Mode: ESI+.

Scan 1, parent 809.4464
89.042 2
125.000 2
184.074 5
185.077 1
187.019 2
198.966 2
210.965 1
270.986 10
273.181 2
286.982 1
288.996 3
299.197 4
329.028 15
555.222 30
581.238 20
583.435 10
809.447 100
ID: No annotation. RT 12.2 min.

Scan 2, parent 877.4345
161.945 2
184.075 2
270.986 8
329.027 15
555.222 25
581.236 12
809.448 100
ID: Not annotated. RT 12.2 min.

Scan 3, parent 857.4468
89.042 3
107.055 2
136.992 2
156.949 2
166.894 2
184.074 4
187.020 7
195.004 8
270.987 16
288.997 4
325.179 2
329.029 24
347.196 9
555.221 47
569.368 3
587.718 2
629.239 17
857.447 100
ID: Unassigned. RT 12.2 min.

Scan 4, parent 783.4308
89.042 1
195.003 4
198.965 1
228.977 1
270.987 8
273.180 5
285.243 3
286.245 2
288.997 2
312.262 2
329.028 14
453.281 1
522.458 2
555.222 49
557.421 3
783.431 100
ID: Unknown. RT 12.2 min.

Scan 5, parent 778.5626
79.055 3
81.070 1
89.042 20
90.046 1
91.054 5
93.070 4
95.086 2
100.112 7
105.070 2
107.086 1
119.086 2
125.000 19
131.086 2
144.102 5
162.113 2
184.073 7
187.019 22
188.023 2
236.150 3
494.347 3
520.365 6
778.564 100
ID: [M+H]+ of DGTS 38:9, C48H75NO7 (rule-based lipid annotation). RT 12.2 min.
Peak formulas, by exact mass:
778.564 precursor
520.365 C30H50NO6+
494.347 C28H48NO6+
236.150 C10H22NO5+
162.113 C7H16NO3+
144.102 C7H14NO2+
131.086 C10H11+
119.086 C9H11+
107.086 C8H11+
105.070 C8H9+
100.112 C6H14N+
95.086 C7H11+
93.070 C7H9+
91.054 C7H7+
81.070 C6H9+
79.055 C6H7+

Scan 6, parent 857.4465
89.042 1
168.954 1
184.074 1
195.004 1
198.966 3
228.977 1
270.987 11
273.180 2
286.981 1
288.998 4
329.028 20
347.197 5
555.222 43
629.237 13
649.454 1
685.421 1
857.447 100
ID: No annotation. RT 12.3 min.

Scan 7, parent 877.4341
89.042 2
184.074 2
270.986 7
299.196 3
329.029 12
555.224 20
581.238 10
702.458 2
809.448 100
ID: Unassigned. RT 12.4 min.

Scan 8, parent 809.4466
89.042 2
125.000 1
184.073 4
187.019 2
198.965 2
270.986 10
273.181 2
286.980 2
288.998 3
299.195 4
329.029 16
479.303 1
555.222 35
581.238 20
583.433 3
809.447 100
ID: No annotation. RT 12.4 min.

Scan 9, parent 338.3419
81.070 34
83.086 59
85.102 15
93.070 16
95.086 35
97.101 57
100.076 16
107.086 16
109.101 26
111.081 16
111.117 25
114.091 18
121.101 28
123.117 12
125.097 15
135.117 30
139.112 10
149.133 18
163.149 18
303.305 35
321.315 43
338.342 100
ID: Ion C22H44NO+, likely [M+H]+ of C22H43NO; structure open. Class: Fatty Acyls. RT 12.4 min.
Peak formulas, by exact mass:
338.342 precursor
321.315 C22H41O+
303.305 C22H39+
163.149 C12H19+
149.133 C11H17+
139.112 C9H15O+
135.117 C10H15+
125.097 C8H13O+
123.117 C9H15+
121.101 C9H13+
114.091 C6H12NO+
111.117 C8H15+
111.081 C7H11O+
109.101 C8H13+
107.086 C8H11+
100.076 C5H10NO+
97.101 C7H13+
95.086 C7H11+
93.070 C7H9+
85.102 C6H13+
83.086 C6H11+
81.070 C6H9+

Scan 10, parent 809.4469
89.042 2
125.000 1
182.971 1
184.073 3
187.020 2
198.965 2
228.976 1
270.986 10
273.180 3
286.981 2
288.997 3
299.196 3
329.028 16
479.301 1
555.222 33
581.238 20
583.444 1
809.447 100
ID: Not annotated. RT 12.5 min.

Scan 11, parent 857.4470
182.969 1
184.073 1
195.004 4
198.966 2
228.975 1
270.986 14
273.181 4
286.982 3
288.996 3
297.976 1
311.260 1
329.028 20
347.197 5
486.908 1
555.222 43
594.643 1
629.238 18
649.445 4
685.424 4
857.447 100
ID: Unassigned. RT 12.5 min.

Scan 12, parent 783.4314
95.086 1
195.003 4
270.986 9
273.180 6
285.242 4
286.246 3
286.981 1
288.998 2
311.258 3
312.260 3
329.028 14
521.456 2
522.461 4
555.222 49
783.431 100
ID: No confident match or formula. RT 12.5 min.

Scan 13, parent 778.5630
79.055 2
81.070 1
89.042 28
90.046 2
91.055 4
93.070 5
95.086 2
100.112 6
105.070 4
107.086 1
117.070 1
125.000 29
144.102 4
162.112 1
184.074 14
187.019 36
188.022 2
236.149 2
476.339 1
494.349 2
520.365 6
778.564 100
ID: Lipid: DGTS 38:9 (C48H75NO7, [M+H]+). Only the total of carbons and double bonds is known. RT 12.6 min.
Peak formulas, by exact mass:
778.564 precursor
520.365 C30H50NO6+
494.349 C28H48NO6+
236.149 C10H22NO5+
144.102 C7H14NO2+
117.070 C9H9+
105.070 C8H9+
100.112 C6H14N+
95.086 C7H11+
93.070 C7H9+
91.055 C7H7+
79.055 C6H7+

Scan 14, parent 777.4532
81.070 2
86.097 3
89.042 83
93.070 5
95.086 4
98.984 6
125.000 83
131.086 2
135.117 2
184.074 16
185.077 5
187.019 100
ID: Unknown. RT 12.6 min.

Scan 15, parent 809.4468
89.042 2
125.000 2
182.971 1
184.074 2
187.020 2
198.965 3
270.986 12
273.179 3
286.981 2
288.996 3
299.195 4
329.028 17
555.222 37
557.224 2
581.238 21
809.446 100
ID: Not annotated. RT 12.7 min.

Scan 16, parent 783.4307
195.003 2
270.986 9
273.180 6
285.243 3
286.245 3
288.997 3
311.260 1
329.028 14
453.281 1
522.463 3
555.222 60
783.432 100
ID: Not annotated. RT 12.7 min.

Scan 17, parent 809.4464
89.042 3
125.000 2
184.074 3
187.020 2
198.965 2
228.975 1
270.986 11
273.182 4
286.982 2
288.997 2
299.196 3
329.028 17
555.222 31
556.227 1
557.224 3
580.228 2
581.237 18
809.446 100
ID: Unknown. RT 12.8 min.

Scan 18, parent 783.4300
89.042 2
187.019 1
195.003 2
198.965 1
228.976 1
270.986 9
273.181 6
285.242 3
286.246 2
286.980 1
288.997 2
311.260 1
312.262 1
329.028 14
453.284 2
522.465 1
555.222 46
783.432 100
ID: No confident match or formula. RT 12.9 min.

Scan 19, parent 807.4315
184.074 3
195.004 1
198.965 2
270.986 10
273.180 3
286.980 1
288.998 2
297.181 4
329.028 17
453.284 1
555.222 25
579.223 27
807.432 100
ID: Unknown. RT 12.9 min.

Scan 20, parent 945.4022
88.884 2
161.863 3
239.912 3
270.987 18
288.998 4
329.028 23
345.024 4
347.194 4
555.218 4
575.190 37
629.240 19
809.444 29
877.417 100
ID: Unassigned. RT 12.9 min.

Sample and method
Organism or sample type: Pseudo-nitzschia delicatissima
Mass spectrometer: Q-Exactive
Study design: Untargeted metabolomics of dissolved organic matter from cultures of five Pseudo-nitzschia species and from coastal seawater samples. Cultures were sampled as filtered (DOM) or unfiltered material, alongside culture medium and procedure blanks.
Extract: unfiltered
Material: culture dissolved organic matter
Data set: Pseudonitzschia Metabolomes
